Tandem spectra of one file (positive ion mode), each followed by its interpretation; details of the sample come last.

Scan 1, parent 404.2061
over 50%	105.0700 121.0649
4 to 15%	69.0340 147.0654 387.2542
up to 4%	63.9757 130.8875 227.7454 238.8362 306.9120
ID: Assigned ions: 121.0649 C8H9O+, 105.0700 C8H9+, 69.0340 C4H5O+. C22H30NO6+; most likely C22H26O6 as [M+NH4]+. No structure assigned. Eluted at 4.8 min.
Possible structures for C22H26O6 [M+NH4]+ (probability): Cc1ccc(C2OC3COC(c4ccc(C)cc4)OC3C(C(O)CO)O2)cc1: 0.47; Cc1ccc(C2OCC(C(O)C(O)C3COC(c4ccc(C)cc4)O3)O2)cc1: 0.09; Cc1ccccc1C1OC2COC(c3ccccc3C)OC2C(C(O)CO)O1: 0.04; Cc1ccc(C2OCC(C3OC(c4ccc(C)cc4)OC3C(O)CO)O2)cc1: 0.03; other: 0.37

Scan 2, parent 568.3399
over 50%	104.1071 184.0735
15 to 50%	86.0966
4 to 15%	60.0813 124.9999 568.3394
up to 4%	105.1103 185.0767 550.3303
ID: LPC 22:6, C30H50NO7P, [M+H]+; lysophosphatidylcholine by its class-specific fragments. Double-bond position and branching are not determined. Eluted at 6.0 min.

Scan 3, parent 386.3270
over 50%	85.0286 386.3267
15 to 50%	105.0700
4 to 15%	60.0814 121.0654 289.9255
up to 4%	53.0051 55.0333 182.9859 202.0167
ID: Fragments: 121.0654 C8H9O+, 105.0700 C8H9+, 85.0286 C4H5O2+. Composition C22H44NO4+; not identified further. Likely class: Fatty Acyls. Eluted at 6.2 min.

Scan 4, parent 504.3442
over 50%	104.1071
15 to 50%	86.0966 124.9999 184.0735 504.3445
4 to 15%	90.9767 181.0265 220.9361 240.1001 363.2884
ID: Peaks explained: 184.0735 C5H15NO4P+, 124.9999 C2H6O4P+, 104.1071 C5H14NO+, 86.0966 C5H12N+. C26H51NO6P+; most likely C26H50NO6P as [M+H]+. No structure assigned. Likely class: Glycerophospholipids. Eluted at 6.2 min.

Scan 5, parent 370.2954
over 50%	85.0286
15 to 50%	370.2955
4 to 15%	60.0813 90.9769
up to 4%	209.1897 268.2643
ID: Peaks explained: 85.0286 C4H5O2+, 60.0813 C3H10N+. Level 3: CAR 14:1 | C21H39NO4 | [M+H]+. Eluted at 5.6 min.

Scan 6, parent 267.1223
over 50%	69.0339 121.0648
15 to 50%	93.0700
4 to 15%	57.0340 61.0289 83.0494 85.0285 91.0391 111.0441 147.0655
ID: Main product ions: 121.0648 C8H9O+, 93.0700 C7H9+, 85.0285 C4H5O2+, 69.0339 C4H5O+. Composition C14H19O5+; not identified further. Eluted at 5.0 min.
Possible structures for C14H20O6 [M+H-H2O]+ (probability): Cc1ccc(C2OC(CO)C(O)C(C(O)CO)O2)cc1: 0.06; Cc1ccc(C2OCC(O)C(C(O)C(O)CO)O2)cc1: 0.06; other: 0.88

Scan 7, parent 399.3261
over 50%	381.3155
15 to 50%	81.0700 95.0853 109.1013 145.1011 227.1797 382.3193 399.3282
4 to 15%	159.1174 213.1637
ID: Peaks explained: 381.3155 C27H41O+, 145.1011 C11H13+, 109.1013 C8H13+, 81.0700 C6H9+. Composition C27H43O2+; not identified further. Likely class: Steroids and steroid derivatives. Eluted at 4.4 min.

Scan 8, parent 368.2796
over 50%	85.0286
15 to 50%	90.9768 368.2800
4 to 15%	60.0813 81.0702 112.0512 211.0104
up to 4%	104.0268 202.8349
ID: Fragment formulas: 85.0286 C4H5O2+, 81.0702 C6H9+, 60.0813 C3H10N+. Composition C21H38NO4+; not identified further. Likely class: Fatty Acyls. Eluted at 5.3 min.

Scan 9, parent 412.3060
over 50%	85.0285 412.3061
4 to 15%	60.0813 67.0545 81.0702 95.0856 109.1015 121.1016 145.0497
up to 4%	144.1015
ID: Fragments: 85.0285 C4H5O2+, 81.0702 C6H9+, 60.0813 C3H10N+. Lipid: CAR 16:2;O (C23H41NO5, [M+H]+). Eluted at 5.2 min.

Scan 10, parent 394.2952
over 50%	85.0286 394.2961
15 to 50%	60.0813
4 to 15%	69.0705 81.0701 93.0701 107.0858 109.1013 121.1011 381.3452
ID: Fragments: 93.0701 C7H9+, 85.0286 C4H5O2+, 60.0813 C3H10N+. Composition C23H40NO4+; not identified further. Likely class: Fatty Acyls. Eluted at 5.6 min.

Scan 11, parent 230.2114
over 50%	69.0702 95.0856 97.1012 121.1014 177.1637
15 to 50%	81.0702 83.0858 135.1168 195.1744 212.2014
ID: Peaks explained: 177.1637 C13H21+, 121.1014 C9H13+. C13H28NO2+; most likely C13H27NO2 as [M+H]+. No structure assigned. Likely class: Fatty Acyls. Eluted at 4.4 min.
Possible structures for C13H27NO2 [M+H]+ (probability): NC(=O)CCCCCCCCCCCCO (in silico): 0.07; 13-amino-tridecanoic acid, NCCCCCCCCCCCCC(=O)O: 0.05; 12-aminotridecanoic acid, CC(N)CCCCCCCCCCC(=O)O: 0.05; other: 0.83

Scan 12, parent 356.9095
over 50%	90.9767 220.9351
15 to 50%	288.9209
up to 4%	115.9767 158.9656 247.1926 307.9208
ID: Not annotated. Eluted at 4.2 min.

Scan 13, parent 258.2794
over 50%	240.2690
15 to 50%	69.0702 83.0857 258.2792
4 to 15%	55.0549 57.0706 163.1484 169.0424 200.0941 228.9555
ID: Assigned ions: 240.2690 C16H34N+, 83.0857 C6H11+. C16H36NO+; most likely C16H35NO as [M+H]+. No structure assigned. Eluted at 4.8 min.
Possible structures for C16H35NO [M+H]+ (probability): 1-aminohexadecan-2-ol, CCCCCCCCCCCCCCC(O)CN: 0.22; CCCCCCCCCCCCC(O)CCCN (in silico): 0.03; other: 0.75

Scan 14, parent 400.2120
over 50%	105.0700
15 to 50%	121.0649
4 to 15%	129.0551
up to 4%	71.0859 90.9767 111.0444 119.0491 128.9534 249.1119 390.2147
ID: Assigned ions: 129.0551 C6H9O3+, 121.0649 C8H9O+, 105.0700 C8H9+. Level 4: C23H29NO5 | [M+H]+. Eluted at 6.1 min.

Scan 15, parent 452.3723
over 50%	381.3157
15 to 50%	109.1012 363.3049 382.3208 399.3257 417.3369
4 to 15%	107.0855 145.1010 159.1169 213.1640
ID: Assigned ions: 417.3369 C27H45O3+, 399.3257 C27H43O2+, 381.3157 C27H41O+, 363.3049 C27H39+, 213.1640 C16H21+, 109.1012 C8H13+. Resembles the [M+NH4]+ spectrum of trihydroxycholestanoic acid (CC(CCCC(C)C1CCC2C3C(O)CC4CC(O)CCC4(C)C3CC(O)C12C)C(=O)O, m/z 468.3684); the precursor differs by -O. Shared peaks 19, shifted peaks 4. So [M+NH4]+ of C27H46O4. Suggests one oxygen fewer (a deoxy form). The link is tentative. Eluted at 4.4 min.

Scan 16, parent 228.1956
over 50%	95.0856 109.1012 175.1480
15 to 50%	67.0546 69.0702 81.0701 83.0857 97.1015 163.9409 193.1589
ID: Fragment formulas: 109.1012 C8H13+, 95.0856 C7H11+. Composition C13H26NO2+; not identified further. Eluted at 4.7 min.

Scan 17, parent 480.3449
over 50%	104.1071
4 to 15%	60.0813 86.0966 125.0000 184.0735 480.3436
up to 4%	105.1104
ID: Assigned ions: 184.0735 C5H15NO4P+, 104.1071 C5H14NO+, 86.0966 C5H12N+, 60.0813 C3H10N+. Composition C24H51NO6P+; not identified further. Likely class: Glycerophospholipids. Eluted at 6.0 min.

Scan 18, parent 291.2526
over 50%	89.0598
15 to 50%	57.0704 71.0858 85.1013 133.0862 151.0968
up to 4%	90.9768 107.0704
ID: Fragments: 85.1013 C6H13+, 71.0858 C5H11+, 57.0704 C4H9+. Composition C16H35O4+; not identified further. Likely class: Organooxygen compounds. Eluted at 6.3 min.

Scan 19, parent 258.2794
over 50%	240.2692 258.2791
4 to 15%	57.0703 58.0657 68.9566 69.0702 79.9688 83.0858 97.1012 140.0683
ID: Main product ions: 240.2692 C16H34N+, 97.1012 C7H13+, 83.0858 C6H11+. C16H36NO+; most likely C16H35NO as [M+H]+. No structure assigned. Eluted at 5.3 min.
Possible structures for C16H35NO [M+H]+ (probability): 1-aminohexadecan-2-ol, CCCCCCCCCCCCCCC(O)CN: 0.13; CCCCCCCCCCCCC(O)CCCN (in silico): 0.03; other: 0.84

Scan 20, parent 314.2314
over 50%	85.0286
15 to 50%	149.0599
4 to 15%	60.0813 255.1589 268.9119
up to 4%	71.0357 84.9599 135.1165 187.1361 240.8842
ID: Peaks explained: 149.0599 C9H9O2+, 85.0286 C4H5O2+, 60.0813 C3H10N+. CAR 10:1, C17H31NO4, [M+H]+; acylcarnitine by its class-specific fragments. Eluted at 4.3 min.

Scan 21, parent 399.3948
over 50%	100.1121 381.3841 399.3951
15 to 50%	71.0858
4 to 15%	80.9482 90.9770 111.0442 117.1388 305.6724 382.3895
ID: Fragments: 381.3841 C24H49N2O+, 117.1388 C6H17N2+, 100.1121 C6H14N+, 71.0858 C5H11+. C24H51N2O2+; most likely C24H50N2O2 as [M+H]+. No structure assigned. Likely class: Fatty Acyls. Eluted at 5.5 min.
Possible structures for C24H50N2O2 [M+H]+ (probability): N-(6-aminohexyl)-12-hydroxyoctadecanamide, CCCCCCC(O)CCCCCCCCCCC(=O)NCCCCCCN: 0.30; CCCCCCCCCCCCCCCC(O)CC(=O)NCCCCCCN (in silico): 0.04; CCCCCCCCC(O)CCCCCCCCC(=O)NCCCCCCN (in silico): 0.03; other: 0.63

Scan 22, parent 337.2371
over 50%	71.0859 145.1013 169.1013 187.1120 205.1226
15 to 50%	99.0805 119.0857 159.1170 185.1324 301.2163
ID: Assigned ions: 205.1226 C13H17O2+, 145.1013 C11H13+. Composition C20H33O4+; not identified further. Eluted at 4.7 min.
Possible structures (probability): 13,14-dihydro-15-keto-PGF2alpha (LMFA03010027), CCCCCC(=O)CCC1C(O)CC(O)C1CC=CCCCC(=O)O as [M+H-H2O]+: 0.06; CCCCCC(=O)CC1C(O)CC2CC(=CCCCC(=O)O)CC21 as [M+H]+: 0.04; other: 0.90

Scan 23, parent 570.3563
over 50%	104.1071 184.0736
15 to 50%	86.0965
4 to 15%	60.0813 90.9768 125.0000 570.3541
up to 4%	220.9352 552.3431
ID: Fragment formulas: 184.0736 C5H15NO4P+, 125.0000 C2H6O4P+, 104.1071 C5H14NO+, 86.0965 C5H12N+. [M+H]+ of LPC 22:5, C30H52NO7P (rule-based lipid annotation). Eluted at 6.2 min.

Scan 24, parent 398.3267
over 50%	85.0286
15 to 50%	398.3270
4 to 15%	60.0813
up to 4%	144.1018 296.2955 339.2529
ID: Peaks explained: 85.0286 C4H5O2+, 60.0813 C3H10N+. acylcarnitine; CAR 16:1; C23H43NO4; [M+H]+. Eluted at 6.2 min.

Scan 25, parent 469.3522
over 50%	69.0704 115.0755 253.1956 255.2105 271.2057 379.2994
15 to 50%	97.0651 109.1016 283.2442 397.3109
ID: C27H49O6+; most likely C27H48O6 as [M+H]+. No structure assigned. Likely class: Steroids and steroid derivatives. Eluted at 4.2 min.

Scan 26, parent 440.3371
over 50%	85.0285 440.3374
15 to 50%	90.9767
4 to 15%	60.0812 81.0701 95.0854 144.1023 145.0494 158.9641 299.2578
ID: Peaks explained: 95.0854 C7H11+, 85.0285 C4H5O2+, 60.0812 C3H10N+. acylcarnitine; CAR 18:2;O; C25H45NO5; [M+H]+. Only the carbons, unsaturation and extra oxygens of the chain are known. Eluted at 5.8 min.

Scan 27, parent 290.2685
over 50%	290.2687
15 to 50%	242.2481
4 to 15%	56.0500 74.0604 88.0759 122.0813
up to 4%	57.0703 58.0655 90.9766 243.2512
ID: Peaks explained: 242.2481 C15H32NO+, 122.0813 C4H12NO3+, 88.0759 C4H10NO+, 74.0604 C3H8NO+. Composition C16H36NO3+; not identified further. Likely class: Organonitrogen compounds. Eluted at 5.1 min.

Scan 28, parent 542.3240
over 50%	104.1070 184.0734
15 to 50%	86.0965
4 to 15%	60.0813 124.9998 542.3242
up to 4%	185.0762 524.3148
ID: Fragments: 184.0734 C5H15NO4P+, 124.9998 C2H6O4P+, 104.1070 C5H14NO+, 86.0965 C5H12N+. Lipid: LPC 20:5 (C28H48NO7P, [M+H]+). Eluted at 5.7 min.

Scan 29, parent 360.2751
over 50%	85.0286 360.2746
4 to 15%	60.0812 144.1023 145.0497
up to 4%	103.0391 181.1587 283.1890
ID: Fragment formulas: 145.0497 C6H9O4+, 144.1023 C7H14NO2+, 85.0286 C4H5O2+, 60.0812 C3H10N+. Lipid: CAR 12:0;O (C19H37NO5, [M+H]+). Eluted at 4.6 min.

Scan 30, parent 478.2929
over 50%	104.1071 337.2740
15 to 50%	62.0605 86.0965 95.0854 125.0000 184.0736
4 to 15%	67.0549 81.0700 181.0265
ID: Main product ions: 337.2740 C21H37O3+, 184.0736 C5H15NO4P+, 125.0000 C2H6O4P+, 104.1071 C5H14NO+, 86.0965 C5H12N+, 62.0605 C2H8NO+. Composition C23H45NO7P+; not identified further. Likely class: Glycerophospholipids. Eluted at 6.0 min.

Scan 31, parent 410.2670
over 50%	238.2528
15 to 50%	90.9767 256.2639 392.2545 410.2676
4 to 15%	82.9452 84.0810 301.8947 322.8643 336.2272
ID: Assigned ions: 256.2639 C16H34NO+, 238.2528 C16H32N+, 84.0810 C5H10N+. Lipid LPE O-14:1 (C19H40NO6P, [M+H]+); chains and positions are not fixed. Eluted at 5.8 min.

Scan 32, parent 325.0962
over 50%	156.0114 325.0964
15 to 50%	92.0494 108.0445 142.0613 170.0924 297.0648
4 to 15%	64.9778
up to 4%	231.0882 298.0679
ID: Main product ions: 156.0114 C6H6NO2S+, 142.0613 C5H8N3O2+, 108.0445 C6H6NO+. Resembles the [M+H]+ spectrum of sulfacytine (CCn1ccc(NS(=O)(=O)c2ccc(N)cc2)nc1=O, m/z 295.0859); the precursor differs by +CH2O. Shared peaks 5, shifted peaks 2. Likely C13H16N4O4S, observed as [M+H]+. Treat the relationship as a lead only. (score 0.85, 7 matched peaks). Eluted at 4.0 min.

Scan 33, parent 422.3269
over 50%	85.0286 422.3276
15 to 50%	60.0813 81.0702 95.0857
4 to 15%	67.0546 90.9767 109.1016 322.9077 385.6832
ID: Composition C25H44NO4+; not identified further. Likely class: Fatty Acyls. Eluted at 6.1 min.

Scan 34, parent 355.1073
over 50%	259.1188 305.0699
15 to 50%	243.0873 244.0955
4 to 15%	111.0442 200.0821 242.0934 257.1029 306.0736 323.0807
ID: Fragments: 305.0699 C13H13N4O3S+, 259.1188 C13H15N4O2+, 257.1029 C13H13N4O2+, 243.0873 C12H11N4O2+. C14H19N4O5S+; most likely C14H18N4O5S as [M+H]+. No structure assigned. Eluted at 4.1 min.

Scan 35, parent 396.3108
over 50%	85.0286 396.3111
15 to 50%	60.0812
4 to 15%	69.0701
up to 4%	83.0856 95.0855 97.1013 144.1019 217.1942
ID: Assigned ions: 85.0286 C4H5O2+, 69.0701 C5H9+, 60.0812 C3H10N+. Composition C23H42NO4+; not identified further. Likely class: Fatty Acyls. Eluted at 5.8 min.

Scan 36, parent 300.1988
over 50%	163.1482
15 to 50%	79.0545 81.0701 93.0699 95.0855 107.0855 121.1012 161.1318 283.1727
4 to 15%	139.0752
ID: Peaks explained: 163.1482 C12H19+, 93.0699 C7H9+. Composition C16H30NO2S+; not identified further. Eluted at 4.8 min.

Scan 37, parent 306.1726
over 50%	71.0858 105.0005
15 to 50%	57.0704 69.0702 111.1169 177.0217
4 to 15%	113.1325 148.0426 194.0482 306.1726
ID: Assigned ions: 105.0005 C3H5O2S+, 71.0858 C5H11+. C14H28NO4S+; most likely C14H27NO4S as [M+H]+. No structure assigned. Likely class: Carboxylic acids and derivatives. Eluted at 4.3 min.
Possible structures for C14H27NO4S [M+H]+ (probability): CCCCC(CC)COC(=O)CCSCC(N)C(=O)O (in silico): 0.18; CC(C)CCCCCOC(=O)CCSCC(N)C(=O)O (in silico): 0.03; CCCCCCCCOC(=O)CCSCC(N)C(=O)O (in silico): 0.03; other: 0.76

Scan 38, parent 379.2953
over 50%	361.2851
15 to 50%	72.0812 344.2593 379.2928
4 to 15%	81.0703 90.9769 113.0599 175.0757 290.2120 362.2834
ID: Fragments: 361.2851 C22H37N2O2+, 344.2593 C22H34NO2+, 72.0812 C4H10N+. C22H39N2O3+; most likely C22H38N2O3 as [M+H]+. No structure assigned. Eluted at 4.6 min.
